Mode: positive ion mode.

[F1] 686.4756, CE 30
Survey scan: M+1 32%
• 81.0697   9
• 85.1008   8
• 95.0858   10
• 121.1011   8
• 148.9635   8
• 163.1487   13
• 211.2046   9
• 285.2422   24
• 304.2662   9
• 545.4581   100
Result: phosphatidylethanolamine; PE 32:3; C37H68NO8P; [M+H]+. It comes off at 8.4 min.

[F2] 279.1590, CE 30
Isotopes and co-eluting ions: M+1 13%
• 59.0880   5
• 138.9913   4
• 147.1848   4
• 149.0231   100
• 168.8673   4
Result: Composition C16H23O4+; not identified further. Likely class: Benzene and substituted derivatives. It comes off at 8.3 min.
Possible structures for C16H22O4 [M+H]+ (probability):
- Dibutyl phthalate, CCCCOC(=O)c1ccccc1C(=O)OCCCC 26%
- Octyl hydrogen phthalate, CCCCCCCCOC(=O)c1ccccc1C(=O)O 5%
- Diisobutyl phthalate, CC(C)COC(=O)c1ccccc1C(=O)OCC(C)C 5%
- MEHP, CCCCC(CC)COC(=O)c1ccccc1C(=O)O 3%
- not listed 61%

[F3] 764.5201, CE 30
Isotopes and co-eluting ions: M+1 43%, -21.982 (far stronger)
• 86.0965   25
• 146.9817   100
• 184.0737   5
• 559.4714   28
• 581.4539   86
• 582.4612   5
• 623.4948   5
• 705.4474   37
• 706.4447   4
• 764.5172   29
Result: C41H76NNaO8P+; most likely C41H76NO8P as [M+Na]+. No structure assigned. It comes off at 8.3 min.

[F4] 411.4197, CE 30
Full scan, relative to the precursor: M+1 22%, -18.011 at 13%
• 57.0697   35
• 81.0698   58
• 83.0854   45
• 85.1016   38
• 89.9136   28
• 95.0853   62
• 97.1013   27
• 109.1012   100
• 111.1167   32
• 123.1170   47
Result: C27H55O2+; most likely C27H54O2 as [M+H]+. No structure assigned. It comes off at 8.4 min.

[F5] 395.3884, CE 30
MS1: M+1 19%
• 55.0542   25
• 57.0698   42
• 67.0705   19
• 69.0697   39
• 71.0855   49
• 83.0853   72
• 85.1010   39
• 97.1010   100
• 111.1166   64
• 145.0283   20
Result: Composition C26H51O2+; not identified further. It comes off at 8.2 min.

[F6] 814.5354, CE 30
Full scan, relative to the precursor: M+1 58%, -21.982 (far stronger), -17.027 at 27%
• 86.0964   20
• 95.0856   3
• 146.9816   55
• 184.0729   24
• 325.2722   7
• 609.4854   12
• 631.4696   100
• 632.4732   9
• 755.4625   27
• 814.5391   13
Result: C45H78NNaO8P+; most likely C45H78NO8P as [M+Na]+. No structure assigned. Likely class: Glycerophospholipids. It comes off at 8.3 min.

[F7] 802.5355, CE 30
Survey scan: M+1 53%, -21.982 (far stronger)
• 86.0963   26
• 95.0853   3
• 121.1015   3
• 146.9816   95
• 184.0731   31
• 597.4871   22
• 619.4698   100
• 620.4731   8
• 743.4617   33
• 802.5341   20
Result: C44H78NNaO8P+; most likely C44H78NO8P as [M+Na]+. No structure assigned. Likely class: Glycerophospholipids. It comes off at 8.3 min.

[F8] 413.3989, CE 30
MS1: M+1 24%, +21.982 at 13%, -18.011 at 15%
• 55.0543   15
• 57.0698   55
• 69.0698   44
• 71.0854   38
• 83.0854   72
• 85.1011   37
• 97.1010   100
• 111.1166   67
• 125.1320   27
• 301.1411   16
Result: C26H53O3+; most likely C26H52O3 as [M+H]+. No structure assigned. It comes off at 8.2 min.

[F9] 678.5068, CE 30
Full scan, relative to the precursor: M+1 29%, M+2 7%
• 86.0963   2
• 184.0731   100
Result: PC 28:0, C36H72NO8P, [M+H]+; phosphatidylcholine by its class-specific fragments. It comes off at 8.3 min.

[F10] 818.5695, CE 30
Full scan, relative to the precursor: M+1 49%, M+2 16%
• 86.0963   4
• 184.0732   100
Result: C47H81NO8P+; most likely C47H80NO8P as [M+H]+. No structure assigned. It comes off at 8.5 min.

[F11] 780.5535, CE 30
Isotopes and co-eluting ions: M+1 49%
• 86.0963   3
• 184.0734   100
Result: C44H79NO8P+; most likely C44H78NO8P as [M+H]+. No structure assigned. Likely class: Glycerophospholipids. It comes off at 8.3 min.

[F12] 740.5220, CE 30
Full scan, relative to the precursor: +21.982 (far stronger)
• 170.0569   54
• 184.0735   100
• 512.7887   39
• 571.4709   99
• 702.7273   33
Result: Composition C41H75NO8P+; not identified further. Likely class: Glycerophospholipids. It comes off at 8.5 min.

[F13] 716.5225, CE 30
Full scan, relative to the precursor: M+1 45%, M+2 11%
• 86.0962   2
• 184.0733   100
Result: C39H75NO8P+; most likely C39H74NO8P as [M+H]+. No structure assigned. It comes off at 8.2 min.

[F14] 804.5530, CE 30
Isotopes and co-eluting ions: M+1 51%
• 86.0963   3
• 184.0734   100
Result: Lipid PC 38:7 (C46H78NO8P, [M+H]+); chains and positions are not fixed. It comes off at 8.0 min.

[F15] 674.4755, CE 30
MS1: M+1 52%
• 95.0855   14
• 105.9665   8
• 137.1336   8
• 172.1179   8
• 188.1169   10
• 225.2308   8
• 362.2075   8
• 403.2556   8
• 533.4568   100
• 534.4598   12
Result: Lipid: PE 31:2 (C36H68NO8P, [M+H]+). It comes off at 8.6 min.

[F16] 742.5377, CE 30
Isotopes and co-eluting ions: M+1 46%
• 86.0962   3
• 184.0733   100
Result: C41H77NO8P+; most likely C41H76NO8P as [M+H]+. No structure assigned. Likely class: Glycerophospholipids. It comes off at 8.6 min.

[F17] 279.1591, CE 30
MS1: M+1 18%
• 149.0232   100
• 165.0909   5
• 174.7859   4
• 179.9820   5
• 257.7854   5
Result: Composition C16H23O4+; not identified further. Likely class: Benzene and substituted derivatives. It comes off at 8.7 min.
Possible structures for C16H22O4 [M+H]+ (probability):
- Dibutyl phthalate, CCCCOC(=O)c1ccccc1C(=O)OCCCC 26%
- Octyl hydrogen phthalate, CCCCCCCCOC(=O)c1ccccc1C(=O)O 5%
- Diisobutyl phthalate, CC(C)COC(=O)c1ccccc1C(=O)OCC(C)C 5%
- not listed 64%

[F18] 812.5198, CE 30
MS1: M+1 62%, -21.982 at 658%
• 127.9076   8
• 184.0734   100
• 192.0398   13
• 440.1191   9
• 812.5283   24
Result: Composition C45H76NNaO8P+; not identified further. Likely class: Glycerophospholipids. This ion alone may not settle the call. It comes off at 8.3 min.

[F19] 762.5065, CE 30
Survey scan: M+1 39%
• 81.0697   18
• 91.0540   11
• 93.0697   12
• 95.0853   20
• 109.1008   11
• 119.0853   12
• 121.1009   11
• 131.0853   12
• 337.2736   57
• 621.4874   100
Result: PE 38:7, C43H72NO8P, [M+H]+; phosphatidylethanolamine by its class-specific fragments. It comes off at 8.6 min.

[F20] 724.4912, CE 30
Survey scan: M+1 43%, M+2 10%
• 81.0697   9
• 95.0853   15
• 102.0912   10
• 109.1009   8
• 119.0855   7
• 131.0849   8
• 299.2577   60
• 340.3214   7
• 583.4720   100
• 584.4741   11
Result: [M+H]+ of PE 35:5, C40H70NO8P (rule-based lipid annotation). Sum composition; the individual chains are not resolved. It comes off at 8.6 min.

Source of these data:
MS platform: Thermo Orbitrap ID-X Tribrid
Study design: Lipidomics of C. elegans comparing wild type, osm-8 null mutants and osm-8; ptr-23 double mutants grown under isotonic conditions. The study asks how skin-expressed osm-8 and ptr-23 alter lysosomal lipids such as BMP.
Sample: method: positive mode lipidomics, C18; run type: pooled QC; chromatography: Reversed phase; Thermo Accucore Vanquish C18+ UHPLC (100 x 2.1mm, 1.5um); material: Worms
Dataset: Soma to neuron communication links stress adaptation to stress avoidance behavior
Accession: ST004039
